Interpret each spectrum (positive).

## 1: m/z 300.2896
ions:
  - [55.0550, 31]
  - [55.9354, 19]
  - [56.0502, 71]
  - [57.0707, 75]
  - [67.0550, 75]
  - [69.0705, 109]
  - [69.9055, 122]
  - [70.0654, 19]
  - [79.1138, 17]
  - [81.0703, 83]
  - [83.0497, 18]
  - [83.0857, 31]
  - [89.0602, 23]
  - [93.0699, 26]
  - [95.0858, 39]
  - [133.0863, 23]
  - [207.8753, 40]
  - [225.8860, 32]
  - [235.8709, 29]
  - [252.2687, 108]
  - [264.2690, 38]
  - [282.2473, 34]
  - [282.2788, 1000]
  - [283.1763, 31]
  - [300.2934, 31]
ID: Likely formula C18H37NO2 ([M+H]+, ion C18H38NO2+). Estimated probability 1.00. Retention 6.0 min.
Fragment ions: 300.2934: C18H38NO2+ precursor | 282.2788: C18H36NO+ | 252.2687: C17H34N+ | 81.0703: C6H9+ | 69.0705: C5H9+ | 67.0550: C5H7+ | 57.0707: C4H9+ | 56.0502: C3H6N+

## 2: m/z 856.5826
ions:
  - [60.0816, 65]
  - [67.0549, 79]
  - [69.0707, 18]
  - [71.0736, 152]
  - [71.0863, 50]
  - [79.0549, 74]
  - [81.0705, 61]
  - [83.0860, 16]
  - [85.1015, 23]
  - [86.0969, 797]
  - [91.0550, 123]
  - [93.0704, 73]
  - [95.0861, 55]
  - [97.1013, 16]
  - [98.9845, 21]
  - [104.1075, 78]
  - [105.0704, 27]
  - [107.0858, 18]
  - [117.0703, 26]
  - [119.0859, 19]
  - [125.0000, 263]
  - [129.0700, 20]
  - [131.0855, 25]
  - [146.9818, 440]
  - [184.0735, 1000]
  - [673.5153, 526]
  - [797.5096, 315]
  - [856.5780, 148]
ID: The ion is C48H84NNaO8P+. Estimated probability 0.92. Retention 9.2 min.
Fragment ions: 856.5780: C48H84NNaO8P+ precursor | 797.5096: C45H75NaO8P+ | 146.9818: C2H5NaO4P+ | 104.1075: C5H14NO+ | 95.0861: C7H11+ | 93.0704: C7H9+ | 91.0550: C7H7+ | 86.0969: C5H12N+ | 81.0705: C6H9+ | 79.0549: C6H7+ | 71.0863: C5H11+ | 67.0549: C5H7+ | 60.0816: C3H10N+

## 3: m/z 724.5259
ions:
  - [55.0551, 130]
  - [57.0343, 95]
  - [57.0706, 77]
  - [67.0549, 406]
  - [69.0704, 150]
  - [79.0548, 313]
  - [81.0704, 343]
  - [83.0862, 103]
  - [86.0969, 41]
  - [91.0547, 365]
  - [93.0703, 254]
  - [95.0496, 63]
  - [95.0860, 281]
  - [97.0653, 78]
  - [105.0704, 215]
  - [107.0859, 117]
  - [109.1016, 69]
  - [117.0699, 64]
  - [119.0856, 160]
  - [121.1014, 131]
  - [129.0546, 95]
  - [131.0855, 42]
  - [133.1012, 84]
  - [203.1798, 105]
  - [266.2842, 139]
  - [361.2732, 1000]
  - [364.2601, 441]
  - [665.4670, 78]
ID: The ion is C41H75NO7P+. Estimated probability 1.00. Retention 9.3 min.
Fragment ions: 361.2732: C23H37O3+ | 266.2842: C18H36N+ | 203.1798: C15H23+ | 133.1012: C10H13+ | 131.0855: C10H11+ | 129.0546: C6H9O3+ | 121.1014: C9H13+ | 119.0856: C9H11+ | 117.0699: C9H9+ | 109.1016: C8H13+ | 107.0859: C8H11+ | 105.0704: C8H9+ | 97.0653: C6H9O+ | 95.0860: C7H11+ | 95.0496: C6H7O+ | 93.0703: C7H9+ | 91.0547: C7H7+ | 86.0969: C5H12N+ | 83.0862: C6H11+ | 81.0704: C6H9+ | 79.0548: C6H7+ | 69.0704: C5H9+ | 67.0549: C5H7+ | 57.0706: C4H9+ | 57.0343: C3H5O+ | 55.0551: C4H7+

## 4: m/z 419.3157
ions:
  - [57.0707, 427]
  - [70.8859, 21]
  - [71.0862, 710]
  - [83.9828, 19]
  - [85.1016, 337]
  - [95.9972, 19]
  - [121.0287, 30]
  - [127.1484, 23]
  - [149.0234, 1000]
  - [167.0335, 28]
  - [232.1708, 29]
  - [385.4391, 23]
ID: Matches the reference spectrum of Diisononyl phthalate. Formula C26H42O4, ion [M+H]+, structure C(CCCCCOC(=O)c1ccccc1C(=O)OCCCCCCC(C)C)C(C)C. No standard was run, so an isomer is possible. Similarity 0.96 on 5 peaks. Retention 9.6 min.
Fragment ions: 149.0234: C8H5O3+ | 121.0287: C7H5O2+ | 85.1016: C6H13+ | 71.0862: C5H11+ | 57.0707: C4H9+

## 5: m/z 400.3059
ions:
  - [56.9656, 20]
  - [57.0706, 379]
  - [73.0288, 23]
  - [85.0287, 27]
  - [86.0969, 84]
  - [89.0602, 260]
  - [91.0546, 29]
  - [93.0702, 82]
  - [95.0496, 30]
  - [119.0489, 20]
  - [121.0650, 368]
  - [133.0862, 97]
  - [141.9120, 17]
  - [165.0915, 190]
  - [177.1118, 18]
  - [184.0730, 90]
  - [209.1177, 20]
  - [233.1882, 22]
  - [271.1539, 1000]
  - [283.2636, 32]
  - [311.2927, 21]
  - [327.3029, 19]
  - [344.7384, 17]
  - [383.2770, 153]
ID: The ion is C22H42NO5+. Estimated probability 1.00. Retention 7.0 min.
Fragment ions: 271.1539: C14H23O5+ | 165.0915: C10H13O2+ | 121.0650: C8H9O+ | 93.0702: C7H9+ | 57.0706: C4H9+

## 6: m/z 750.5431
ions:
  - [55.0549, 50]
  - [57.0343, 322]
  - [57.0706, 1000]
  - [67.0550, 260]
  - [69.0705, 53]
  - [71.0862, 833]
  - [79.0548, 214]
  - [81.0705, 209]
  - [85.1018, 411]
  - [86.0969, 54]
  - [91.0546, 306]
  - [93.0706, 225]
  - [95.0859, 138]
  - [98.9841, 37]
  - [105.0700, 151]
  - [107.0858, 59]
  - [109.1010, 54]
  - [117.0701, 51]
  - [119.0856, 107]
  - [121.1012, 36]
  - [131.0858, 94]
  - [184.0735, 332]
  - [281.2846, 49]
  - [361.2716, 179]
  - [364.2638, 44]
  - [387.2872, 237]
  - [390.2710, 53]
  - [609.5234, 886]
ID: The ion is C43H77NO7P+. Estimated probability 0.96. Retention 9.4 min.
Fragment ions: 281.2846: C19H37O+ | 184.0735: C5H15NO4P+ | 131.0858: C10H11+ | 119.0856: C9H11+ | 117.0701: C9H9+ | 109.1010: C8H13+ | 107.0858: C8H11+ | 105.0700: C8H9+ | 95.0859: C7H11+ | 93.0706: C7H9+ | 91.0546: C7H7+ | 86.0969: C5H12N+ | 85.1018: C6H13+ | 81.0705: C6H9+ | 79.0548: C6H7+ | 71.0862: C5H11+ | 69.0705: C5H9+ | 67.0550: C5H7+ | 57.0706: C4H9+ | 57.0343: C3H5O+ | 55.0549: C4H7+

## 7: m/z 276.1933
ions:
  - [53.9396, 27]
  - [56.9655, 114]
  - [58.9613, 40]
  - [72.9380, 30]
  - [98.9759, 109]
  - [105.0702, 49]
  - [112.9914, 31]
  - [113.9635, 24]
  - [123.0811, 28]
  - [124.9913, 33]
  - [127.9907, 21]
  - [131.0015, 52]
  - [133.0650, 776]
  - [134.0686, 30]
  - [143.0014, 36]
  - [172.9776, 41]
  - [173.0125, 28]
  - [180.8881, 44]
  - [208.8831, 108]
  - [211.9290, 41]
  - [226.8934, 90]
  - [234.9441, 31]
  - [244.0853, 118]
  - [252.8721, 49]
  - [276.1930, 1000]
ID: The ion is C15H27NNaO2+. This ion alone may not settle the call. Estimated probability 0.97. Retention 5.9 min.
Fragment ions: 276.1930: C15H27NNaO2+ precursor | 133.0650: C9H9O+ | 105.0702: C8H9+

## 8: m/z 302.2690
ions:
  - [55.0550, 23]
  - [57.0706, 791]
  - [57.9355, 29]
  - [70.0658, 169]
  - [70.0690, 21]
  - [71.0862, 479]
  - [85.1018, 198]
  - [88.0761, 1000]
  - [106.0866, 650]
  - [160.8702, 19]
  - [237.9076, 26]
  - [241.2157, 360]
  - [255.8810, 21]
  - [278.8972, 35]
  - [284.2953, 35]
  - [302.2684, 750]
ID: Likely formula C17H35NO3 ([M+H]+, ion C17H36NO3+). Estimated probability 0.97. Retention 6.1 min.
Ranked candidates for C17H35NO3 [M+H]+: N,N-bis(2-hydroxyethyl)tridecanamide, CCCCCCCCCCCCC(=O)N(CCO)CCO (16%) | something else (84%)
Fragment ions: 302.2684: C17H36NO3+ precursor | 106.0866: C4H12NO2+ | 88.0761: C4H10NO+ | 85.1018: C6H13+ | 71.0862: C5H11+ | 70.0658: C4H8N+ | 57.0706: C4H9+

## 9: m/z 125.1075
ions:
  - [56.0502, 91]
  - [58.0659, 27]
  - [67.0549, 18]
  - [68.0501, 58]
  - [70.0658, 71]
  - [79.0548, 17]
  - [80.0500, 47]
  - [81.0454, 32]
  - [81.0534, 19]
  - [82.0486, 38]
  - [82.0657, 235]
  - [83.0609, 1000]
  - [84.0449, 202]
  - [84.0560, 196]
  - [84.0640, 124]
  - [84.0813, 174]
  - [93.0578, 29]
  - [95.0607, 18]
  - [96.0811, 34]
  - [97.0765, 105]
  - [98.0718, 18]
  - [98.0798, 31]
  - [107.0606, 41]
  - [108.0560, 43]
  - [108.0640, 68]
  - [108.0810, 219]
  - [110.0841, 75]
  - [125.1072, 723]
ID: The ion is C7H13N2+. Estimated probability 0.98. Retention 10.4 min.
Fragment ions: 125.1072: C7H13N2+ precursor | 108.0810: C7H10N+ | 97.0765: C5H9N2+ | 84.0813: C5H10N+ | 83.0609: C4H7N2+ | 82.0657: C5H8N+ | 80.0500: C5H6N+ | 70.0658: C4H8N+ | 68.0501: C4H6N+ | 56.0502: C3H6N+

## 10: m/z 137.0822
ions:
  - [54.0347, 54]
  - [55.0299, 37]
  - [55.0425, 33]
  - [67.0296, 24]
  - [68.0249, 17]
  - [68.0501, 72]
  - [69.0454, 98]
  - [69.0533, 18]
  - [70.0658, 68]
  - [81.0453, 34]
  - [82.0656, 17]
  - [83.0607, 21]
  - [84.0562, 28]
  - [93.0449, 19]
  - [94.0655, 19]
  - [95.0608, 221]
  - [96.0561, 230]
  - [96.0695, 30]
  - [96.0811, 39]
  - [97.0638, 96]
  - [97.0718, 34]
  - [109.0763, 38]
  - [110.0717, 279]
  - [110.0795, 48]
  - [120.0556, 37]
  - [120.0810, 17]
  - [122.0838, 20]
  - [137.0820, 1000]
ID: The ion is C6H9N4+. Estimated probability 1.00. Retention 11.7 min.
Fragment ions: 137.0820: C6H9N4+ precursor | 120.0556: C6H6N3+ | 110.0717: C5H8N3+ | 96.0561: C4H6N3+ | 95.0608: C5H7N2+ | 93.0449: C5H5N2+ | 84.0562: C3H6N3+ | 83.0607: C4H7N2+ | 82.0656: C5H8N+ | 81.0453: C4H5N2+ | 70.0658: C4H8N+ | 69.0454: C3H5N2+ | 68.0501: C4H6N+ | 67.0296: C3H3N2+ | 55.0299: C2H3N2+ | 54.0347: C3H4N+

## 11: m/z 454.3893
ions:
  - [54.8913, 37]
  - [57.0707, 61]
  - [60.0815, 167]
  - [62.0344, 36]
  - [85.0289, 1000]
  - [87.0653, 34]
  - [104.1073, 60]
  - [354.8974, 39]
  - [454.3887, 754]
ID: The ion is C27H52NO4+. Likely class: Fatty Acyls. Estimated probability 0.96. Retention 7.2 min.
Fragment ions: 454.3887: C27H52NO4+ precursor | 104.1073: C5H14NO+ | 85.0289: C4H5O2+ | 60.0815: C3H10N+ | 57.0707: C4H9+

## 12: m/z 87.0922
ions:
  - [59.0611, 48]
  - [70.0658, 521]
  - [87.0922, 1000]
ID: Likely formula C4H10N2 ([M+H]+, ion C4H11N2+). Estimated probability 0.96. Retention 9.0 min.
Ranked candidates for C4H10N2 [M+H]+: Piperazine, C1CNCCN1 (53%) | pyrrolidin-3-amine, NC1CCNC1 (4%) | something else (43%)
Fragment ions: 87.0922: C4H11N2+ precursor | 70.0658: C4H8N+ | 59.0611: C2H7N2+

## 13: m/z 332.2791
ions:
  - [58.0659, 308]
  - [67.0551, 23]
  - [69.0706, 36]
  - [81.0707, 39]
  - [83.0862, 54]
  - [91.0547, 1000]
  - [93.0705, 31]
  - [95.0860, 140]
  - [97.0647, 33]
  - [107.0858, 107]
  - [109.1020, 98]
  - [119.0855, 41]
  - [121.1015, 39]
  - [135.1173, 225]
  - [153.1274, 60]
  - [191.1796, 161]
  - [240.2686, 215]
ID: The ion is best explained as C18H38NO4+. Retention 9.5 min.
Fragment ions: 240.2686: C16H34N+ | 153.1274: C10H17O+ | 135.1173: C10H15+ | 119.0855: C9H11+ | 109.1020: C8H13+ | 107.0858: C8H11+ | 95.0860: C7H11+ | 91.0547: C7H7+ | 83.0862: C6H11+

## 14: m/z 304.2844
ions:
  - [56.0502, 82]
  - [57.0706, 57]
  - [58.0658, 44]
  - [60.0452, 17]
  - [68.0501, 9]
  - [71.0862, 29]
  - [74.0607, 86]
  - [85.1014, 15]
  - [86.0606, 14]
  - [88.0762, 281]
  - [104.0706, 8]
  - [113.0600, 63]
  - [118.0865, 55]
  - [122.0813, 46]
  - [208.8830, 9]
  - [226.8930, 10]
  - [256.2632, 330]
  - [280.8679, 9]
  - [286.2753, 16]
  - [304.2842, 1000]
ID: The ion is C17H38NO3+. Estimated probability 0.98. Retention 5.6 min.
Fragment ions: 304.2842: C17H38NO3+ precursor | 286.2753: C17H36NO2+ | 256.2632: C16H34NO+ | 122.0813: C4H12NO3+ | 118.0865: C5H12NO2+ | 113.0600: C6H9O2+ | 88.0762: C4H10NO+ | 86.0606: C4H8NO+ | 85.1014: C6H13+ | 74.0607: C3H8NO+ | 71.0862: C5H11+ | 60.0452: C2H6NO+ | 58.0658: C3H8N+ | 57.0706: C4H9+ | 56.0502: C3H6N+

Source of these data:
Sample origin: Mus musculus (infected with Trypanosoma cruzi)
Acquired on: Q Exactive
Preparation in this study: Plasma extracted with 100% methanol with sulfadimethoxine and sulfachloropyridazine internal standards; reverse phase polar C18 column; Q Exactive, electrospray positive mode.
Treatment: vehicle
Method: polar C18, positive mode, Q Exactive
Latitude and longitude as deposited: 35.19 N, 97.44 W
Extract: methanol (100%)
Material: blood plasma
Health: acute Chagas disease
Project: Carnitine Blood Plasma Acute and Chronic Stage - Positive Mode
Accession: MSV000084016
